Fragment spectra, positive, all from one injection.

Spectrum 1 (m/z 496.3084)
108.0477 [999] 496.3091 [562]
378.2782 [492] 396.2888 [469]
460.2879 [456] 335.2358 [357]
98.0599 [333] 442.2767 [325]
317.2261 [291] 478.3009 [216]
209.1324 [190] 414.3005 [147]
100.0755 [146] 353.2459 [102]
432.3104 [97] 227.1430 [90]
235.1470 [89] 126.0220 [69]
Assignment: Ion formula C27H46NO5S+; adduct and structure open. Class: Steroids and steroid derivatives. Estimated probability 0.97. RT = 328 s.
Fragment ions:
- 98.0599 C5H8NO+
- 100.0755 C5H10NO+
- 108.0477 C3H10NOS+
- 126.0220 C2H8NO3S+
- 209.1324 C16H17+
- 227.1430 C16H19O+
- 235.1470 C18H19+
- 317.2261 C24H29+
- 335.2358 C24H31O+
- 353.2459 C24H33O2+
- 378.2782 C26H36NO+
- 396.2888 C26H38NO2+
- 414.3005 C26H40NO3+ (CH6O2S lost)
- 432.3104 C26H42NO4+ (CH4OS lost)
- 442.2767 C27H40NO2S+ (3 H2O lost)
- 460.2879 C27H42NO3S+ (2 H2O lost)
- 496.3091 C27H46NO5S+ (precursor)

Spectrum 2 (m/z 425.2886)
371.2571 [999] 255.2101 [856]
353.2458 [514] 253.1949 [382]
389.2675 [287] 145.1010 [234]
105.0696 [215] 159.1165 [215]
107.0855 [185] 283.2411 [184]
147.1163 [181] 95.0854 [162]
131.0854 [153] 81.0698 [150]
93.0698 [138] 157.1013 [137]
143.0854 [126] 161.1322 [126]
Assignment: Ion C24H41O6+, likely [M+H]+ of C24H40O6; structure open. Class: Steroids and steroid derivatives. Estimated probability 0.93. RT = 328 s.
Fragment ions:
- 81.0698 C6H9+
- 93.0698 C7H9+
- 95.0854 C7H11+
- 105.0696 C8H9+
- 107.0855 C8H11+
- 131.0854 C10H11+
- 143.0854 C11H11+
- 145.1010 C11H13+
- 147.1163 C11H15+
- 157.1013 C12H13+
- 159.1165 C12H15+
- 161.1322 C12H17+
- 283.2411 C21H31+
- 353.2458 C24H33O2+ (H8O4 lost)
- 371.2571 C24H35O3+ (3 H2O lost)
- 389.2675 C24H37O4+ (2 H2O lost)

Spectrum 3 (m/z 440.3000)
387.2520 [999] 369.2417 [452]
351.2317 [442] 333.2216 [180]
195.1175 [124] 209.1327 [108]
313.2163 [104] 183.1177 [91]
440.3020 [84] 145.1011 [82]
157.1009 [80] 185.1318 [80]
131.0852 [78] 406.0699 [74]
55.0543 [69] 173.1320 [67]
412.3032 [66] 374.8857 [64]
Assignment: Ion C24H42NO6+, likely [M+NH4]+ of C24H38O6; structure open. Class: Steroids and steroid derivatives. Estimated probability 0.91. RT = 335 s.
Structure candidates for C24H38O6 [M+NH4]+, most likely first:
- CC(CCC(=O)O)C1CCC2C3C(O)C(=O)C4CC(O)CCC4(C)C3CC(O)C12C (0.09)
- Monoketocholic acid, CC(CCC(=O)O)C1CCC2C3C(O)CC4CC(O)CC(=O)C4(C)C3CC(O)C12C (0.07)
- CC(CCC(=O)O)C1CCC2C3C(O)CC4CC(=O)C(O)CC4(C)C3CC(O)C12C (0.07)
- other (0.77)
Fragment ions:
- 55.0543 C4H7+
- 131.0852 C10H11+
- 145.1011 C11H13+
- 157.1009 C12H13+
- 173.1320 C13H17+
- 185.1318 C14H17+
- 195.1175 C15H15+
- 209.1327 C16H17+
- 313.2163 C21H29O2+
- 351.2317 C24H31O2+ (H11NO4 lost)
- 369.2417 C24H33O3+ (H9NO3 lost)
- 387.2520 C24H35O4+ (2 H2O + NH3 lost)
- 440.3020 C24H42NO6+ (precursor)

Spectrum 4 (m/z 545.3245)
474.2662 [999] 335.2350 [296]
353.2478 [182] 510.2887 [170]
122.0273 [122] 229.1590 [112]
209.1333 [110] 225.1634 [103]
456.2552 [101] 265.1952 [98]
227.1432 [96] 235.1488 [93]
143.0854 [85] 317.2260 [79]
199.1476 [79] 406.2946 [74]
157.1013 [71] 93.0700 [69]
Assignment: Ion C27H49N2O7S+, likely [M+NH4]+ of C27H45NO7S; structure open. Class: Steroids and steroid derivatives. Estimated probability 0.96. RT = 336 s.
Structure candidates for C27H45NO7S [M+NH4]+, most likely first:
- CC(CCC(=O)NC(CS)C(=O)O)C1CCC2C3C(O)C(O)C4CC(O)CCC4(C)C3CC(O)C12C (in silico) (0.08)
- CC(CCC(=O)NC(CS)C(=O)O)C1CCC2C3C(O)CC4CC(O)CCC4(C)C3(O)CC(O)C12C (in silico) (0.03)
- CC(CCC(=O)NC(CS)C(=O)O)C1CCC2C3C(O)CC4CC(O)CCC4(C)C3CC(O)C12CO (in silico) (0.03)
- other (0.86)
Fragment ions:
- 93.0700 C7H9+
- 122.0273 C3H8NO2S+
- 143.0854 C11H11+
- 157.1013 C12H13+
- 199.1476 C15H19+
- 225.1634 C17H21+
- 227.1432 C16H19O+
- 229.1590 C16H21O+
- 235.1488 C18H19+
- 265.1952 C20H25+
- 335.2350 C16H35N2O3S+
- 353.2478 C24H33O2+
- 406.2946 C24H40NO4+
- 456.2552 C27H38NO3S+ (H11NO4 lost)
- 474.2662 C27H40NO4S+ (H9NO3 lost)
- 510.2887 C27H44NO6S+ (H2O + NH3 lost)

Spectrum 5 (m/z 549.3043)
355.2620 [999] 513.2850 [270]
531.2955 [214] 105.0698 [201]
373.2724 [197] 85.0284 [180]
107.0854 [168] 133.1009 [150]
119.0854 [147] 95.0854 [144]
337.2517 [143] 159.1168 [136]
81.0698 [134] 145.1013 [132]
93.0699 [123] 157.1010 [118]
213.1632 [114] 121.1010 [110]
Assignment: Ion formula C30H45O9+; adduct and structure open. Class: Steroids and steroid derivatives. Estimated probability 0.99. RT = 337 s.
Fragment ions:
- 81.0698 C6H9+
- 85.0284 C4H5O2+
- 93.0699 C7H9+
- 95.0854 C7H11+
- 105.0698 C8H9+
- 107.0854 C8H11+
- 119.0854 C9H11+
- 121.1010 C9H13+
- 133.1009 C10H13+
- 145.1013 C11H13+
- 157.1010 C12H13+
- 159.1168 C12H15+
- 213.1632 C16H21+
- 337.2517 C24H33O+
- 355.2620 C24H35O2+
- 373.2724 C24H37O3+
- 513.2850 C30H41O7+ (2 H2O lost)
- 531.2955 C30H43O8+ (H2O lost)

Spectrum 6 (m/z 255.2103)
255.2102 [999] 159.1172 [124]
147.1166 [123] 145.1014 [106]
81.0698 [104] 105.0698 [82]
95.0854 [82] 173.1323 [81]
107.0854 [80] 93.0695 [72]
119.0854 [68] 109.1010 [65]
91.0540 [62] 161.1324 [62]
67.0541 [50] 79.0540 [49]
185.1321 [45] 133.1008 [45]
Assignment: Ion formula C19H27+; adduct and structure open. Class: Steroids and steroid derivatives. Estimated probability 1.00. RT = 338 s.
Fragment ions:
- 67.0541 C5H7+
- 79.0540 C6H7+
- 81.0698 C6H9+
- 91.0540 C7H7+
- 93.0695 C7H9+
- 95.0854 C7H11+
- 105.0698 C8H9+
- 107.0854 C8H11+
- 109.1010 C8H13+
- 119.0854 C9H11+
- 133.1008 C10H13+
- 145.1014 C11H13+
- 147.1166 C11H15+
- 159.1172 C12H15+ (C7H12 lost)
- 161.1324 C12H17+ (C7H10 lost)
- 173.1323 C13H17+ (C6H10 lost)
- 185.1321 C14H17+ (C5H10 lost)
- 255.2102 C19H27+ (precursor)

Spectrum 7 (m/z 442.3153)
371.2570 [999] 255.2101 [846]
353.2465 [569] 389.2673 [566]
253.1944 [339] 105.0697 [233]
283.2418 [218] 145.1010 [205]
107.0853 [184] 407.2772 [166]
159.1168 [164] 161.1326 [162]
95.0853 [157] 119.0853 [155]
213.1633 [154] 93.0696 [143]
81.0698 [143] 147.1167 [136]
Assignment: Ion C24H44NO6+, likely [M+NH4]+ of C24H40O6; structure open. Class: Steroids and steroid derivatives. Estimated probability 0.96. RT = 338 s.
Structure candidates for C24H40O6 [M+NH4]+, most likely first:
- 1b,3a,7b-Trihydroxy-5b-cholanoic acid, CC12CCC3C(C(O)CC4CC(O)CC(O)C43C)C1CCC2C(O)CCCC(=O)O (0.05)
- CC(CC(O)C(=O)O)C1CC(O)C2C3C(O)CC4CC(O)CCC4(C)C3CCC12C (0.04)
- CC(C(O)CC(=O)O)C1CCC2C3C(O)CC4CC(O)CCC4(C)C3CC(O)C12C (0.03)
- other (0.88)
Fragment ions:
- 81.0698 C6H9+
- 93.0696 C7H9+
- 95.0853 C7H11+
- 105.0697 C8H9+
- 107.0853 C8H11+
- 119.0853 C9H11+
- 145.1010 C11H13+
- 147.1167 C11H15+
- 159.1168 C12H15+
- 161.1326 C12H17+
- 213.1633 C16H21+
- 283.2418 C21H31+
- 353.2465 C24H33O2+ (H11NO4 lost)
- 371.2570 C24H35O3+ (H9NO3 lost)
- 389.2673 C24H37O4+ (2 H2O + NH3 lost)
- 407.2772 C24H39O5+ (H2O + NH3 lost)

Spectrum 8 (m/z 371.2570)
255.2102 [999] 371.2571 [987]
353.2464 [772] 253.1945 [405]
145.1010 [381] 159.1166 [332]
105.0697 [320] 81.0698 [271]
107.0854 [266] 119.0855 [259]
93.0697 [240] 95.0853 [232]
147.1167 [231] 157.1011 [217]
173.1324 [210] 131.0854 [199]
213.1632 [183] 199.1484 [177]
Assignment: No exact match. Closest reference: Bufalin, CC12CCC(O)CC1CCC1C2CCC2(C)C(c3ccc(=O)oc3)CCC12O ([M+H]+ 387.2530), shifted by -15.9949 (-O). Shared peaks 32, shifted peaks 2. Formula C24H34O3, [M+H]+. The scaffold is a hypothesis. Possibly an in-source product of scan 7. RT = 339 s.
Fragment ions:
- 81.0698 C6H9+
- 93.0697 C7H9+
- 95.0853 C7H11+
- 105.0697 C8H9+
- 107.0854 C8H11+
- 119.0855 C9H11+
- 131.0854 C10H11+
- 145.1010 C11H13+
- 147.1167 C11H15+
- 157.1011 C12H13+
- 159.1166 C12H15+
- 173.1324 C13H17+
- 199.1484 C15H19+
- 255.2102 C19H27+
- 353.2464 C24H33O2+ (H2O lost)
- 371.2571 C24H35O3+ (precursor)

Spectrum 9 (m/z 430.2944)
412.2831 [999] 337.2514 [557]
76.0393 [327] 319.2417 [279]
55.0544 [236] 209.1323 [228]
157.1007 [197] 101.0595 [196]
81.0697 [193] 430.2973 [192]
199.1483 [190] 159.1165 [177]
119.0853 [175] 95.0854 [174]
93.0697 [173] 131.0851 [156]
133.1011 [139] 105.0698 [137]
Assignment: Ion formula C26H40NO4+; adduct and structure open. Class: Steroids and steroid derivatives. Estimated probability 1.00. RT = 342 s.
Fragment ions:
- 55.0544 C4H7+
- 76.0393 C2H6NO2+
- 81.0697 C6H9+
- 93.0697 C7H9+
- 95.0854 C7H11+
- 101.0595 C5H9O2+
- 105.0698 C8H9+
- 119.0853 C9H11+
- 131.0851 C10H11+
- 133.1011 C10H13+
- 157.1007 C12H13+
- 159.1165 C12H15+
- 199.1483 C15H19+
- 209.1323 C16H17+
- 319.2417 C24H31+
- 337.2514 C24H33O+ (C2H7NO3 lost)
- 412.2831 C26H38NO3+ (H2O lost)
- 430.2973 C26H40NO4+ (precursor)

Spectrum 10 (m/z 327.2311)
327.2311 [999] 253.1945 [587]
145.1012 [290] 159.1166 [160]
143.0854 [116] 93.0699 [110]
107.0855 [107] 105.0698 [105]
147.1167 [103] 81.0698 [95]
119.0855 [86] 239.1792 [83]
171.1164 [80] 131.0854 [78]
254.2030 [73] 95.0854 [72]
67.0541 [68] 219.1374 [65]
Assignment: Ion formula C22H31O2+; adduct and structure open. Estimated probability 1.00. RT = 343 s.
Fragment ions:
- 67.0541 C5H7+
- 81.0698 C6H9+
- 93.0699 C7H9+
- 95.0854 C7H11+
- 105.0698 C8H9+
- 107.0855 C8H11+
- 119.0855 C9H11+
- 131.0854 C10H11+
- 143.0854 C11H11+
- 145.1012 C11H13+
- 147.1167 C11H15+
- 159.1166 C12H15+
- 171.1164 C13H15+
- 219.1374 C14H19O2+
- 239.1792 C18H23+ (C4H8O2 lost)
- 253.1945 C19H25+ (C3H6O2 lost)
- 254.2030 C19H26+•
- 327.2311 C22H31O2+ (precursor)

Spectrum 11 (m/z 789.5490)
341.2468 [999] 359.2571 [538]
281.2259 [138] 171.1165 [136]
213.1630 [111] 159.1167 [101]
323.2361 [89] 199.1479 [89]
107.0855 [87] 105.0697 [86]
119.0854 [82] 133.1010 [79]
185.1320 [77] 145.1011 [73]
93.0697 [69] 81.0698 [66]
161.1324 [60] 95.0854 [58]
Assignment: Ion formula C46H77O10+; adduct and structure open. Class: Steroids and steroid derivatives. Estimated probability 0.96. RT = 345 s.
Structure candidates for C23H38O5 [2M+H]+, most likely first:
- Norcholic acid, CC(CC(=O)O)C1CCC2C3C(O)CC4CC(O)CCC4(C)C3CC(O)C12C (0.30)
- Noravicholic acid, CC(CC(=O)O)C1C(O)CC2C3C(O)CC4CC(O)CCC4(C)C3CCC21C (0.16)
- other (0.54)
Fragment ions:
- 81.0698 C6H9+
- 93.0697 C7H9+
- 95.0854 C7H11+
- 105.0697 C8H9+
- 107.0855 C8H11+
- 119.0854 C9H11+
- 133.1010 C10H13+
- 145.1011 C11H13+
- 159.1167 C12H15+
- 161.1324 C12H17+
- 171.1165 C13H15+
- 185.1320 C14H17+
- 199.1479 C15H19+
- 213.1630 C16H21+
- 281.2259 C21H29+
- 323.2361 C23H31O+
- 341.2468 C23H33O2+
- 359.2571 C23H35O3+

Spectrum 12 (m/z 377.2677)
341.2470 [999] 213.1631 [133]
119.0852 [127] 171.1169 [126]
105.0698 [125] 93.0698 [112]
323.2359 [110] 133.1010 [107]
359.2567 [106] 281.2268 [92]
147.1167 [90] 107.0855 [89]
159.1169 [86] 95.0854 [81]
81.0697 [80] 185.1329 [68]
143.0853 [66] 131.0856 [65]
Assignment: Ion formula C23H37O4+; adduct and structure open. Class: Steroids and steroid derivatives. Estimated probability 1.00. RT = 346 s.
Fragment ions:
- 81.0697 C6H9+
- 93.0698 C7H9+
- 95.0854 C7H11+
- 105.0698 C8H9+
- 107.0855 C8H11+
- 119.0852 C9H11+
- 131.0856 C10H11+
- 133.1010 C10H13+
- 143.0853 C11H11+
- 147.1167 C11H15+
- 159.1169 C12H15+
- 171.1169 C13H15+
- 185.1329 C14H17+
- 213.1631 C16H21+
- 281.2268 C21H29+ (C2H8O4 lost)
- 323.2359 C23H31O+ (3 H2O lost)
- 341.2470 C23H33O2+ (2 H2O lost)
- 359.2567 C23H35O3+ (H2O lost)

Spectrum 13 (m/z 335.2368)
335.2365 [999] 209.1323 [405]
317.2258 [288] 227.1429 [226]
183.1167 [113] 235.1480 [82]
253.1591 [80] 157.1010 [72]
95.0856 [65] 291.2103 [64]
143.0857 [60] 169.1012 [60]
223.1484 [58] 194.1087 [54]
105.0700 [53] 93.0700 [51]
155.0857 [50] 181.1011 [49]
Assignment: Tentative composition C24H31O+. Possibly formed in the source. Estimated probability 0.85. RT = 347 s.
Fragment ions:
- 93.0700 C7H9+
- 95.0856 C7H11+
- 105.0700 C8H9+
- 143.0857 C11H11+
- 155.0857 C12H11+
- 157.1010 C12H13+
- 169.1012 C13H13+
- 181.1011 C14H13+
- 183.1167 C14H15+
- 194.1087 C15H14+•
- 209.1323 C16H17+
- 223.1484 C17H19+
- 227.1429 C16H19O+
- 235.1480 C18H19+
- 253.1591 C18H21O+ (C6H10 lost)
- 291.2103 C22H27+ (C2H4O lost)
- 317.2258 C24H29+ (H2O lost)
- 335.2365 C24H31O+ (precursor)

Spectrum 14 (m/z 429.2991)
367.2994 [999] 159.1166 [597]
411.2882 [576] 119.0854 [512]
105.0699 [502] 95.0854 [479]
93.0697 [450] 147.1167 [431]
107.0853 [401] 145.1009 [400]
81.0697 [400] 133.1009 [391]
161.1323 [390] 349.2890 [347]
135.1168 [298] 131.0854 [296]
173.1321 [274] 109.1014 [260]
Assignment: Ion formula C27H41O4+; adduct and structure open. Class: Steroids and steroid derivatives. Estimated probability 0.99. RT = 358 s.
Fragment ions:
- 81.0697 C6H9+
- 93.0697 C7H9+
- 95.0854 C7H11+
- 105.0699 C8H9+
- 107.0853 C8H11+
- 109.1014 C8H13+
- 119.0854 C9H11+
- 131.0854 C10H11+
- 133.1009 C10H13+
- 135.1168 C10H15+
- 145.1009 C11H13+
- 147.1167 C11H15+
- 159.1166 C12H15+
- 161.1323 C12H17+
- 173.1321 C13H17+
- 349.2890 C26H37+ (CH4O4 lost)
- 367.2994 C26H39O+ (CH2O3 lost)
- 411.2882 C27H39O3+ (H2O lost)

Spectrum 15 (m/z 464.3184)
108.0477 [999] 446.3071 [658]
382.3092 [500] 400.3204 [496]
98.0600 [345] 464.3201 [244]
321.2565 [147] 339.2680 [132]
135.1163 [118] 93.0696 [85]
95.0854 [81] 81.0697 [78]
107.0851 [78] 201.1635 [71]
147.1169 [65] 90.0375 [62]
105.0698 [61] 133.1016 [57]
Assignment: Tentative composition C27H46NO3S+. Estimated probability 0.80. RT = 363 s.
Fragment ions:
- 81.0697 C6H9+
- 90.0375 C3H8NS+
- 93.0696 C7H9+
- 95.0854 C7H11+
- 98.0600 C5H8NO+
- 105.0698 C8H9+
- 107.0851 C8H11+
- 108.0477 C3H10NOS+
- 133.1016 C10H13+
- 135.1163 C10H15+
- 147.1169 C11H15+
- 201.1635 C15H21+
- 321.2565 C24H33+
- 339.2680 C24H35O+
- 382.3092 C26H40NO+ (CH6O2S lost)
- 400.3204 C26H42NO2+ (CH4OS lost)
- 446.3071 C27H44NO2S+ (H2O lost)
- 464.3201 C27H46NO3S+ (precursor)

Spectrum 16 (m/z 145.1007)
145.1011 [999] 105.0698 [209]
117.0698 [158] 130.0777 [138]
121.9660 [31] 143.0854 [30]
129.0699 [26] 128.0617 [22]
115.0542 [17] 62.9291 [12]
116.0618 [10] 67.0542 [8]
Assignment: Ion formula C11H13+; adduct and structure open. Estimated probability 1.00. RT = 367 s.
Fragment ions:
- 105.0698 C8H9+ (C3H4 lost)
- 115.0542 C9H7+ (C2H6 lost)
- 117.0698 C9H9+ (C2H4 lost)
- 129.0699 C10H9+ (CH4 lost)
- 130.0777 C10H10+•
- 145.1011 C11H13+ (precursor)

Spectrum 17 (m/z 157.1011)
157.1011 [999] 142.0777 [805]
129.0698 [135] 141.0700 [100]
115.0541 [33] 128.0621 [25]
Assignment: Ion formula C12H13+; adduct and structure open. Estimated probability 1.00. RT = 368 s.
Fragment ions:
- 115.0541 C9H7+ (C3H6 lost)
- 129.0698 C10H9+ (C2H4 lost)
- 141.0700 C11H9+ (CH4 lost)
- 142.0777 C11H10+•
- 157.1011 C12H13+ (precursor)

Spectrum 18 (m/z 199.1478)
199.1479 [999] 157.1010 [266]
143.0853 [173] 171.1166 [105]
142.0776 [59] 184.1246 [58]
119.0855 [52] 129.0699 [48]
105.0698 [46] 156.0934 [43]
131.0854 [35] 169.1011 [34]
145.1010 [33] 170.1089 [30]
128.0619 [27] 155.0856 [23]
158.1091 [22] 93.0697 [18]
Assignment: Ion formula C15H19+; adduct and structure open. Estimated probability 1.00. RT = 368 s.
Fragment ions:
- 93.0697 C7H9+
- 105.0698 C8H9+ (C7H10 lost)
- 119.0855 C9H11+ (C6H8 lost)
- 128.0619 C10H8+•
- 129.0699 C10H9+ (C5H10 lost)
- 131.0854 C10H11+ (C5H8 lost)
- 142.0776 C11H10+•
- 143.0853 C11H11+ (C4H8 lost)
- 145.1010 C11H13+ (C4H6 lost)
- 155.0856 C12H11+ (C3H8 lost)
- 156.0934 C12H12+•
- 157.1010 C12H13+ (C3H6 lost)
- 169.1011 C13H13+ (C2H6 lost)
- 170.1089 C13H14+•
- 171.1166 C13H15+ (C2H4 lost)
- 184.1246 C14H16+•
- 199.1479 C15H19+ (precursor)

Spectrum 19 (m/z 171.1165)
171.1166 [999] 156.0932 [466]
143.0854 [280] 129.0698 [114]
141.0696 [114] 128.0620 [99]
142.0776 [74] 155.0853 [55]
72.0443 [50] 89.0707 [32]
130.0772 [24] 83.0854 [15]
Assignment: Ion formula C13H15+; adduct and structure open. Estimated probability 0.98. RT = 368 s.
Fragment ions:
- 128.0620 C10H8+•
- 129.0698 C10H9+ (C3H6 lost)
- 141.0696 C11H9+ (C2H6 lost)
- 142.0776 C11H10+•
- 143.0854 C11H11+ (C2H4 lost)
- 155.0853 C12H11+ (CH4 lost)
- 156.0932 C12H12+•
- 171.1166 C13H15+ (precursor)

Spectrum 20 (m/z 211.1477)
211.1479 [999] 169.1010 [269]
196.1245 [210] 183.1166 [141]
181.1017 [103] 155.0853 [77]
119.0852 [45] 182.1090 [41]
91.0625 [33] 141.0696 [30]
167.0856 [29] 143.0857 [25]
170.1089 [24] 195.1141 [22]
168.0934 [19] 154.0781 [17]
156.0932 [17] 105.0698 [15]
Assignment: Ion formula C16H19+; adduct and structure open. Estimated probability 1.00. RT = 369 s.
Fragment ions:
- 105.0698 C8H9+
- 119.0852 C9H11+ (C7H8 lost)
- 141.0696 C11H9+ (C5H10 lost)
- 143.0857 C11H11+ (C5H8 lost)
- 155.0853 C12H11+ (C4H8 lost)
- 167.0856 C13H11+ (C3H8 lost)
- 169.1010 C13H13+ (C3H6 lost)
- 181.1017 C14H13+ (C2H6 lost)
- 182.1090 C14H14+•
- 183.1166 C14H15+ (C2H4 lost)
- 196.1245 C15H16+•
- 211.1479 C16H19+ (precursor)

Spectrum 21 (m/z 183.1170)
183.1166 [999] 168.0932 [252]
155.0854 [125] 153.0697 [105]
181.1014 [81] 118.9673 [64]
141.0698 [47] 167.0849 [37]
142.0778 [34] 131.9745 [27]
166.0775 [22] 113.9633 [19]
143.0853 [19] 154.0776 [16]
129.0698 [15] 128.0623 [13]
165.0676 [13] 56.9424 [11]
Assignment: Ion formula C14H15+; adduct and structure open. Estimated probability 1.00. RT = 370 s.
Structure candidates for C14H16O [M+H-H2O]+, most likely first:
- 2-(4-methylnaphthalen-1-yl)propan-2-ol, Cc1ccc(C(C)(C)O)c2ccccc12 (0.06)
- 2-(4-methylnaphthalen-1-yl)propan-1-ol, Cc1ccc(C(C)CO)c2ccccc12 (0.05)
- other (0.89)
Fragment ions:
- 129.0698 C10H9+ (C4H6 lost)
- 141.0698 C11H9+ (C3H6 lost)
- 142.0778 C11H10+•
- 143.0853 C11H11+ (C3H4 lost)
- 153.0697 C12H9+ (C2H6 lost)
- 155.0854 C12H11+ (C2H4 lost)
- 167.0849 C13H11+ (CH4 lost)
- 168.0932 C13H12+•
- 183.1166 C14H15+ (precursor)

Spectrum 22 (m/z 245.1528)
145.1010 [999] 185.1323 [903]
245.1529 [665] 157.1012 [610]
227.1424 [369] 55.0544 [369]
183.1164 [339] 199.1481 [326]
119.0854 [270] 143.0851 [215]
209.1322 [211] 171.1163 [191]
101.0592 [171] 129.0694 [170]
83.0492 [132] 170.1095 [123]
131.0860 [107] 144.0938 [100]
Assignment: Ion formula C16H21O2+; adduct and structure open. Estimated probability 0.99. RT = 370 s.
Fragment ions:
- 55.0544 C4H7+
- 83.0492 C5H7O+
- 101.0592 C5H9O2+
- 119.0854 C9H11+
- 129.0694 C10H9+
- 131.0860 C10H11+
- 143.0851 C11H11+
- 144.0938 C11H12+•
- 145.1010 C11H13+
- 157.1012 C12H13+ (C4H8O2 lost)
- 170.1095 C13H14+•
- 171.1163 C13H15+ (C3H6O2 lost)
- 183.1164 C14H15+ (C2H6O2 lost)
- 185.1323 C14H17+ (C2H4O2 lost)
- 199.1481 C15H19+ (CH2O2 lost)
- 209.1322 C16H17+ (2 H2O lost)
- 227.1424 C16H19O+ (H2O lost)
- 245.1529 C16H21O2+ (precursor)

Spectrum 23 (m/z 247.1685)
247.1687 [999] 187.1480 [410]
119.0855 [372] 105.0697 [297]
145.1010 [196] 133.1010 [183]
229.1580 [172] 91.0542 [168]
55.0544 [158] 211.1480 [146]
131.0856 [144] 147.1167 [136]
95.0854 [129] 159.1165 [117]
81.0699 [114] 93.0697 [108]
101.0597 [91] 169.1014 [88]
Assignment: Ion formula C16H23O2+; adduct and structure open. Estimated probability 1.00. RT = 371 s.
Fragment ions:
- 55.0544 C4H7+
- 81.0699 C6H9+
- 91.0542 C7H7+
- 93.0697 C7H9+
- 95.0854 C7H11+
- 101.0597 C5H9O2+
- 105.0697 C8H9+
- 119.0855 C9H11+
- 131.0856 C10H11+
- 133.1010 C10H13+
- 145.1010 C11H13+
- 147.1167 C11H15+
- 159.1165 C12H15+ (C4H8O2 lost)
- 169.1014 C13H13+ (C3H10O2 lost)
- 187.1480 C14H19+ (C2H4O2 lost)
- 211.1480 C16H19+ (2 H2O lost)
- 229.1580 C16H21O+ (H2O lost)
- 247.1687 C16H23O2+ (precursor)

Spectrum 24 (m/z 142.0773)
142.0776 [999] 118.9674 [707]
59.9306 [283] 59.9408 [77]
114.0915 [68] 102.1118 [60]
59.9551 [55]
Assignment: Unassigned. RT = 371 s

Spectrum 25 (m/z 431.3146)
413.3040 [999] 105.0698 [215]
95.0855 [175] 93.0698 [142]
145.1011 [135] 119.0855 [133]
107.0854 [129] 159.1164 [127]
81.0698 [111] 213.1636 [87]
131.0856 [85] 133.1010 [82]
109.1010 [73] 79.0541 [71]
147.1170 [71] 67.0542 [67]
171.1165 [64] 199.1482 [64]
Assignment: Ion formula C27H43O4+; adduct and structure open. Class: Steroids and steroid derivatives. Estimated probability 1.00. RT = 372 s.
Fragment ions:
- 67.0542 C5H7+
- 79.0541 C6H7+
- 81.0698 C6H9+
- 93.0698 C7H9+
- 95.0855 C7H11+
- 105.0698 C8H9+
- 107.0854 C8H11+
- 109.1010 C8H13+
- 119.0855 C9H11+
- 131.0856 C10H11+
- 133.1010 C10H13+
- 145.1011 C11H13+
- 147.1170 C11H15+
- 159.1164 C12H15+
- 171.1165 C13H15+
- 199.1482 C15H19+
- 213.1636 C16H21+
- 413.3040 C27H41O3+ (H2O lost)

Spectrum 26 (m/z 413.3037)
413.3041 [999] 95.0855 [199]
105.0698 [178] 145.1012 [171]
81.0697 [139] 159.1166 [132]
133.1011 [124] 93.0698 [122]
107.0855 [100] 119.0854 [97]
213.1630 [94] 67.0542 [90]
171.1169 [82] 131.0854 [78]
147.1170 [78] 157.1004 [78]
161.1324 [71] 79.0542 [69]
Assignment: Level 3: related to the [M+H]+ ion of Dehydroeburicoic acid, C=C(CCC(C(=O)O)C1CCC2(C)C3=CCC4C(C)(CCC(O)C4(C)C)C3=CCC12C)C(C)C, with -C4H8 (-56.0626 Da). (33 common, 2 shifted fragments) Formula C27H40O3, [M+H]+. The link is tentative. May be an in-source fragment of scan 25. RT = 373 s.
Fragment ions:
- 67.0542 C5H7+
- 79.0542 C6H7+
- 81.0697 C6H9+
- 93.0698 C7H9+
- 95.0855 C7H11+
- 105.0698 C8H9+
- 107.0855 C8H11+
- 119.0854 C9H11+
- 131.0854 C10H11+
- 133.1011 C10H13+
- 145.1012 C11H13+
- 147.1170 C11H15+
- 157.1004 C12H13+
- 159.1166 C12H15+
- 161.1324 C12H17+
- 171.1169 C13H15+
- 213.1630 C16H21+
- 413.3041 C27H41O3+ (precursor)

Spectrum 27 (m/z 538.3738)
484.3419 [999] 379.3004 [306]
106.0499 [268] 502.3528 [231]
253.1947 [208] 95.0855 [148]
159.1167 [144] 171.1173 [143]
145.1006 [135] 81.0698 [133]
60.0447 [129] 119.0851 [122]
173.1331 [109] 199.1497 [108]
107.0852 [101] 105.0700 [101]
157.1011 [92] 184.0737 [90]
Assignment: Ion C30H52NO7+, likely [M+H]+ of C30H51NO7; structure open. Class: Steroids and steroid derivatives. Estimated probability 0.96. RT = 379 s.
Structure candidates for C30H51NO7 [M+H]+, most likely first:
- CC(CCCC(C)C1CCC2C3C(O)CC4CC(O)CCC4(C)C3CC(O)C12C)C(=O)NC(CO)C(=O)O (in silico) (0.15)
- other (0.85)
Fragment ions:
- 60.0447 C2H6NO+
- 81.0698 C6H9+
- 95.0855 C7H11+
- 105.0700 C8H9+
- 106.0499 C3H8NO3+
- 107.0852 C8H11+
- 119.0851 C9H11+
- 145.1006 C11H13+
- 157.1011 C12H13+
- 159.1167 C12H15+
- 171.1173 C13H15+
- 173.1331 C13H17+
- 253.1947 C19H25+
- 379.3004 C27H39O+
- 484.3419 C30H46NO4+ (3 H2O lost)
- 502.3528 C30H48NO5+ (2 H2O lost)

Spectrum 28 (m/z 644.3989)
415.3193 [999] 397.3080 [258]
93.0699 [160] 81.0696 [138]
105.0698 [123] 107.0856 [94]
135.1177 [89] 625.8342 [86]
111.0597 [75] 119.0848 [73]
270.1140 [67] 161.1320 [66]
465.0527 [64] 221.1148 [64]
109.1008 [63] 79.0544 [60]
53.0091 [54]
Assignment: Ion C33H58NO11+, likely [M+NH4]+ of C33H54O11; structure open. Class: Steroids and steroid derivatives. Estimated probability 0.94. RT = 386 s.
Fragment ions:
- 79.0544 C6H7+
- 81.0696 C6H9+
- 93.0699 C7H9+
- 105.0698 C8H9+
- 107.0856 C8H11+
- 109.1008 C8H13+
- 119.0848 C9H11+
- 161.1320 C12H17+
- 415.3193 C27H43O3+

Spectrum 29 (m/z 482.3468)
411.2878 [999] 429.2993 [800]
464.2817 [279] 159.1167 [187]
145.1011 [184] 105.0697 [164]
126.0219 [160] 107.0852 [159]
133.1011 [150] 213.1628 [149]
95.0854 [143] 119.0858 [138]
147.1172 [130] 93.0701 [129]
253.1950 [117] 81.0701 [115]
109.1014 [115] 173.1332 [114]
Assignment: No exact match. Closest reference: trihydroxycholestanoic acid, CC(CCCC(C)C1CCC2C3C(O)CC4CC(O)CCC4(C)C3CC(O)C12C)C(=O)O ([M+NH4]+ 468.3684), shifted by +13.9793 (+O -H2). (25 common, 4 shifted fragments) Likely C27H44O6, observed as [M+NH4]+. Suggests CH2 oxidized to a carbonyl. Treat the relationship as a lead only. RT = 388 s.
Fragment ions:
- 81.0701 C6H9+
- 93.0701 C7H9+
- 95.0854 C7H11+
- 105.0697 C8H9+
- 107.0852 C8H11+
- 109.1014 C8H13+
- 119.0858 C9H11+
- 133.1011 C10H13+
- 145.1011 C11H13+
- 147.1172 C11H15+
- 159.1167 C12H15+
- 173.1332 C13H17+
- 213.1628 C16H21+
- 253.1950 C19H25+
- 411.2878 C27H39O3+ (H9NO3 lost)
- 429.2993 C27H41O4+ (2 H2O + NH3 lost)

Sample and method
Sample origin: Mus musculus
Instrument: Q Exactive
This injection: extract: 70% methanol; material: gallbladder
Dataset: BAAT knockout mouse metabolome
Repository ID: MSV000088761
